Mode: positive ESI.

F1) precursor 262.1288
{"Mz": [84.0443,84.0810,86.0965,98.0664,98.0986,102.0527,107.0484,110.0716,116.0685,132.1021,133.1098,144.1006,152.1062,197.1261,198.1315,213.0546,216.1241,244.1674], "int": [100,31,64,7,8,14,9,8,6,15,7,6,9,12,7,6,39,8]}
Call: Assigned ions: 216.1241 C10H18NO4+, 86.0965 C5H12N+, 84.0443 C4H6NO+. Likely formula C11H19NO6 ([M+H]+, ion C11H20NO6+). Class: Carboxylic acids and derivatives. Elutes at 88 s.

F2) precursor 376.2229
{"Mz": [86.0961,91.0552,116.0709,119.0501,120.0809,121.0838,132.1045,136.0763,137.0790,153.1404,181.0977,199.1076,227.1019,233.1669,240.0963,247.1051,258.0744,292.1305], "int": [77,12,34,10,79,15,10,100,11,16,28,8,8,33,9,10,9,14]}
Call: Likely formula C20H29N3O4 ([M+H]+, ion C20H30N3O4+). Elutes at 155 s.
Possible structures for C20H29N3O4 [M+H]+ (probability): Leu-Phe-Pro, CC(C)CC(N)C(=O)NC(Cc1ccccc1)C(=O)N1CCCC1C(=O)O, p=9%; Ile-Phe-Pro, CCC(C)C(N)C(=O)NC(Cc1ccccc1)C(=O)N1CCCC1C(=O)O, p=5%; Phe-Leu-Pro, CC(C)CC(NC(=O)C(N)Cc1ccccc1)C(=O)N1CCCC1C(=O)O, p=4%; not listed, p=82%

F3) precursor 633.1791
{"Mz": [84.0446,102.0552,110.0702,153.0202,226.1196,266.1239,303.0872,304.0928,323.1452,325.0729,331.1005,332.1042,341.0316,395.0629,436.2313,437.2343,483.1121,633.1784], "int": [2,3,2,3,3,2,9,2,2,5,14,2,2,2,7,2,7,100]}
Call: [M+Na]+ of C28H34O15: Hesperidin, COc1ccc(C2CC(=O)c3c(O)cc(OC4OC(COC5OC(C)C(O)C(O)C5O)C(O)C(O)C4O)cc3O2)cc1O, or an isomer much like it. Elutes at 171 s.
Possible structures for C28H34O15 [M+Na]+ (probability): Hesperidin, COc1ccc(C2CC(=O)c3c(O)cc(OC4OC(COC5OC(C)C(O)C(O)C5O)C(O)C(O)C4O)cc3O2)cc1O, p=28%; Neohesperidin, COc1ccc(C2CC(=O)c3c(O)cc(OC4OC(CO)C(O)C(O)C4OC4OC(C)C(O)C(O)C4O)cc3O2)cc1O, p=10%; Clematin, COc1cc(C2CC(=O)c3c(O)cc(OC4OC(COC5OC(C)C(O)C(O)C5O)C(O)C(O)C4O)cc3O2)ccc1O, p=8%; COc1ccc(C2CC(=O)c3c(O)cc(OC4OC(CO)C(OC5OC(C)C(O)C(O)C5O)C(O)C4O)cc3O2)cc1O, p=4%; COc1cc(C2CC(=O)c3c(O)cc(OC4OC(CO)C(O)C(O)C4OC4OC(C)C(O)C(O)C4O)cc3O2)ccc1O, p=4%; not listed, p=46%

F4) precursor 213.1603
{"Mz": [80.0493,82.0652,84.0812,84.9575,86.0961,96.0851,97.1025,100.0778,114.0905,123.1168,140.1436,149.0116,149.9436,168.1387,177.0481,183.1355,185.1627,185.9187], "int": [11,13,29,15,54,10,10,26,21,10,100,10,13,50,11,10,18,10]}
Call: Composition C11H21N2O2+; not identified further. Class: Carboxylic acids and derivatives. Elutes at 173 s.

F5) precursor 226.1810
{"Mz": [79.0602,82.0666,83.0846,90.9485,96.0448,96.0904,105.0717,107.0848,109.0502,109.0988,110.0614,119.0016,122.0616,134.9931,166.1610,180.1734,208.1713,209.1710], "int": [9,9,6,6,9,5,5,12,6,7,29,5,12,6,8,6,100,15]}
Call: Composition C13H24NO2+; not identified further. Elutes at 259 s.

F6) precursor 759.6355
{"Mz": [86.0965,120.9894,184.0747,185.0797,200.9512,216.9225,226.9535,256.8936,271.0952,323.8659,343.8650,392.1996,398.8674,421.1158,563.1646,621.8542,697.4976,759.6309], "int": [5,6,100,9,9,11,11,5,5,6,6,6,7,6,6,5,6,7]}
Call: [M+H]+ of SM 38:1;O2, C43H87N2O6P (rule-based lipid annotation). Elutes at 374 s.

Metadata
Sample origin: Prevotella histicola
MS platform: maXis
This injection: method: polar C18 reverse phase, positive ESI, maXis Q-ToF; material: bacterial culture; medium: fecal culture medium with bile salts; time: 72 h anaerobic incubation; strain: Prevotella histicola F0411; extract: methanol
Study: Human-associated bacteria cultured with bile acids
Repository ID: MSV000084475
